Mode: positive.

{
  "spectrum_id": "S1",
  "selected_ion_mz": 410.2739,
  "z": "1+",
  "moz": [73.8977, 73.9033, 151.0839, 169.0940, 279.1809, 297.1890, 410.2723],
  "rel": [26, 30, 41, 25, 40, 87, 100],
  "label": ["", "", "C6H12N2NaO+", "C6H14N2NaO2+", "", "C12H26N4NaO3+", "C18H37N5NaO4+ precursor"]
}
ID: C18H37N5NaO4+; most likely C18H37N5O4 as [M+Na]+. No structure assigned. Confidence 0.95. RT 942 s. CE 50.
Candidates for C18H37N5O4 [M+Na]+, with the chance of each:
- Lys-Lys-Ile, CCC(C)C(NC(=O)C(CCCCN)NC(=O)C(N)CCCCN)C(=O)O (0.11)
- Lys-Lys-Leu, CC(C)CC(NC(=O)C(CCCCN)NC(=O)C(N)CCCCN)C(=O)O (0.05)
- something else (0.84)

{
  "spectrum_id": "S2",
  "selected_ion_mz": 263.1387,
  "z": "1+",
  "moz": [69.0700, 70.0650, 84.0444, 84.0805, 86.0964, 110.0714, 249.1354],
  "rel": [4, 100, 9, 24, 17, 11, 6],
  "label": ["", "C4H8N+", "C4H6NO+", "C5H10N+", "C5H12N+", "", ""]
}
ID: C14H19N2O3+; most likely C14H18N2O3 as [M+H]+. No structure assigned. Confidence 0.95. RT 954 s. CE 50.
Candidates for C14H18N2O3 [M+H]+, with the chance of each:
- Prolylyphenylalanine, O=C(O)C(Cc1ccccc1)NC(=O)C1CCCN1 (0.16)
- something else (0.84)

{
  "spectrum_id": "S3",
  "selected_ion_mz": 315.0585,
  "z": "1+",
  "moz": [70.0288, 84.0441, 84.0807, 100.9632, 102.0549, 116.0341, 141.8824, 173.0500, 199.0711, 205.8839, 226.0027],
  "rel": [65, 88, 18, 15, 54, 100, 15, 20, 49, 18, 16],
  "label": ["C3H4NO+", "C4H6NO+", "C5H10N+", "", "C4H8NO2+", "C4H6NO3+", "", "", "", "", ""]
}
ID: C8H16N2O9P+; most likely C8H15N2O9P as [M+H]+. No structure assigned. Class: Carboxylic acids and derivatives. Confidence 0.93. RT 954 s. CE 50.
Candidates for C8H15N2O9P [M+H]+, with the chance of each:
- NC(CCC(=O)O)C(=O)NC(COP(=O)(O)O)C(=O)O (in silico) (0.12)
- CC(OP(=O)(O)O)C(N)C(=O)NC(CC(=O)O)C(=O)O (in silico) (0.05)
- something else (0.83)

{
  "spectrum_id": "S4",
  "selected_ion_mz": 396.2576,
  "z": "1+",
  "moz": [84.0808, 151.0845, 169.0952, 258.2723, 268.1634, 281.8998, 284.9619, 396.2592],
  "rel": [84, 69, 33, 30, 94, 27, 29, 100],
  "label": ["C5H10N+", "C6H12N2NaO+", "C6H14N2NaO2+", "", "C11H23N3NaO3+", "", "", "C17H35N5NaO4+ precursor"]
}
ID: C17H35N5NaO4+; most likely C17H35N5O4 as [M+Na]+. No structure assigned. Confidence 0.96. RT 955 s. CE 50.
Candidates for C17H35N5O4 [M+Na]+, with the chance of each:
- lysylvalyllysine, CC(C)C(NC(=O)C(N)CCCCN)C(=O)NC(CCCCN)C(=O)O (0.25)
- something else (0.75)

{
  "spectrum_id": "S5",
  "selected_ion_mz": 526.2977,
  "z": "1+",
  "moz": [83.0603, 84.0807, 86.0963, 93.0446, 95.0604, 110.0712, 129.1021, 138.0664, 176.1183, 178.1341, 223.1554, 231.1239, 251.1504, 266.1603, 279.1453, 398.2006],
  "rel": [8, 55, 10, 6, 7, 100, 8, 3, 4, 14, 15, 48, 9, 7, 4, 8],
  "label": ["C4H7N2+", "C5H10N+", "C5H12N+", "C5H5N2+", "C5H7N2+", "C5H8N3+", "C6H13N2O+", "", "C10H14N3+", "C10H16N3+", "C11H19N4O+", "C12H15N4O+", "C12H19N4O2+", "", "", ""]
}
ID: C23H40N7O7+; most likely C23H39N7O7 as [M+H]+. No structure assigned. Class: Polypeptides. Confidence 0.99. RT 956 s. CE 50.
Candidates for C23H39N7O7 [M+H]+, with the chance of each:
- CCC(C)C(NC(=O)C(Cc1cnc[nH]1)NC(=O)C(N)CCCCN)C(=O)NC(CCC(=O)O)C(=O)O (in silico) (0.09)
- CC(C)CC(NC(=O)C(Cc1cnc[nH]1)NC(=O)C(N)CCCCN)C(=O)NC(CCC(=O)O)C(=O)O (in silico) (0.08)
- something else (0.83)

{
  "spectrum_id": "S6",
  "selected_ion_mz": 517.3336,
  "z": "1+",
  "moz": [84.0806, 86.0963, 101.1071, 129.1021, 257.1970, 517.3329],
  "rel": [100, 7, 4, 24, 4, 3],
  "label": ["C5H10N+", "C5H12N+", "C5H13N2+", "C6H13N2O+", "", "C23H45N6O7+ precursor"]
}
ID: The ion is C23H45N6O7+. Confidence 1.00. RT 961 s. CE 50.

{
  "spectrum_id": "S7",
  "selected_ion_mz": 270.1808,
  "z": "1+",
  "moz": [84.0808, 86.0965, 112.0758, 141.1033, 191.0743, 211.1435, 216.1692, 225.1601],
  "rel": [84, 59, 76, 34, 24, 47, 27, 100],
  "label": ["C5H10N+", "C5H12N+", "C6H10NO+", "", "", "C11H19N2O2+ loss of C2H5NO", "", "C12H21N2O2+ loss of CH3NO"]
}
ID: The ion is C13H24N3O3+. Class: Carboxylic acids and derivatives. Confidence 0.94. RT 966 s. CE 50.

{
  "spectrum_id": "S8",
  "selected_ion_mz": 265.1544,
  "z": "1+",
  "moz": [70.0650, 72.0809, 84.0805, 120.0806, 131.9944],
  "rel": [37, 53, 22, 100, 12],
  "label": ["C4H8N+", "C4H10N+", "C5H10N+", "C8H10N+", ""]
}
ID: C14H21N2O3+; most likely C14H20N2O3 as [M+H]+. No structure assigned. Confidence 0.91. RT 966 s. CE 50.
Candidates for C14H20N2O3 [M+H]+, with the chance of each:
- Valylphenylalanine, CC(C)C(N)C(=O)NC(Cc1ccccc1)C(=O)O (0.29)
- Phenylalanylvaline, CC(C)C(NC(=O)C(N)Cc1ccccc1)C(=O)O (0.07)
- something else (0.64)

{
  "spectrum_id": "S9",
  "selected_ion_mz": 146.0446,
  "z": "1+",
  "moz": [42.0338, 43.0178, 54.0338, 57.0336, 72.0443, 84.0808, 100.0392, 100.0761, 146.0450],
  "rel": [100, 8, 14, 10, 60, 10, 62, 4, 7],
  "label": ["C2H4N+", "C2H3O+", "C3H4N+ loss of C2H4O4", "C3H5O+ loss of C2H3NO3", "C3H6NO+ loss of C2H2O3", "", "C4H6NO2+ loss of CH2O2", "", "C5H8NO4+ precursor"]
}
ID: The ion is C5H8NO4+. Confidence 1.00. RT 966 s. CE 50.

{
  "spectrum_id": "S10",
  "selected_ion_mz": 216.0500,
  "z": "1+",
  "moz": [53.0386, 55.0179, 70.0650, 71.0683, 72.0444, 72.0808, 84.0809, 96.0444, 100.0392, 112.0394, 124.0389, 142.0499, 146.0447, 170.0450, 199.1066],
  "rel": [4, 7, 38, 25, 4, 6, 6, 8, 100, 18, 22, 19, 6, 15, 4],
  "label": ["C4H5+", "C3H3O+", "C4H8N+", "", "", "", "C5H10N+", "C5H6NO+", "C4H6NO2+", "C5H6NO2+", "C6H6NO2+ loss of C2H4O4", "C6H8NO3+ loss of C2H2O3", "C5H8NO4+ loss of C3H2O2", "C7H8NO4+ loss of CH2O2", ""]
}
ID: The ion is C8H10NO6+. Class: Carboxylic acids and derivatives. Confidence 1.00. RT 966 s. CE 50.
Candidates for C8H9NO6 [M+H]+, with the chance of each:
- 2-(2,5-dihydroxypyrrol-1-yl)butanedioic acid, O=C(O)CC(C(=O)O)n1c(O)ccc1O (0.45)
- something else (0.55)

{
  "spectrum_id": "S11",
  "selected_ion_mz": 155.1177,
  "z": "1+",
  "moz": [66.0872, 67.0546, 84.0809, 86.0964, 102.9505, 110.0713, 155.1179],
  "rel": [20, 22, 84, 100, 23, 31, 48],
  "label": ["", "C5H7+ loss of C3H8N2O", "C5H10N+ loss of C3H5NO", "C5H12N+ loss of C3H3NO", "", "", "C8H15N2O+ precursor"]
}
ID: The ion is C8H15N2O+. Confidence 0.99. RT 967 s. CE 50.

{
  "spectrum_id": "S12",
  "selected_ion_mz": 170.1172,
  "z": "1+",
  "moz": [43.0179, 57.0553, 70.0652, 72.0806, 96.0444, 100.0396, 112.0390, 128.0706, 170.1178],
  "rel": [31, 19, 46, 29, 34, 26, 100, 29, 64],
  "label": ["C2H3O+", "", "C4H8N+", "C4H10N+ loss of C5H6O2", "C5H6NO+ loss of C4H10O", "C4H6NO2+ loss of C5H10", "C5H6NO2+ loss of C4H10", "C6H10NO2+ loss of C3H6", "C9H16NO2+ precursor"]
}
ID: C9H16NO2+; most likely C9H15NO2 as [M+H]+. No structure assigned. Confidence 0.72. RT 967 s. CE 50.

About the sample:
Species: Escherichia coli
Mass spectrometer: Thermo Orbitrap Exploris 240
Time: 0 h
Material: culture supernatant
Dose: 4x MIC
Strain: clinical isolate
Data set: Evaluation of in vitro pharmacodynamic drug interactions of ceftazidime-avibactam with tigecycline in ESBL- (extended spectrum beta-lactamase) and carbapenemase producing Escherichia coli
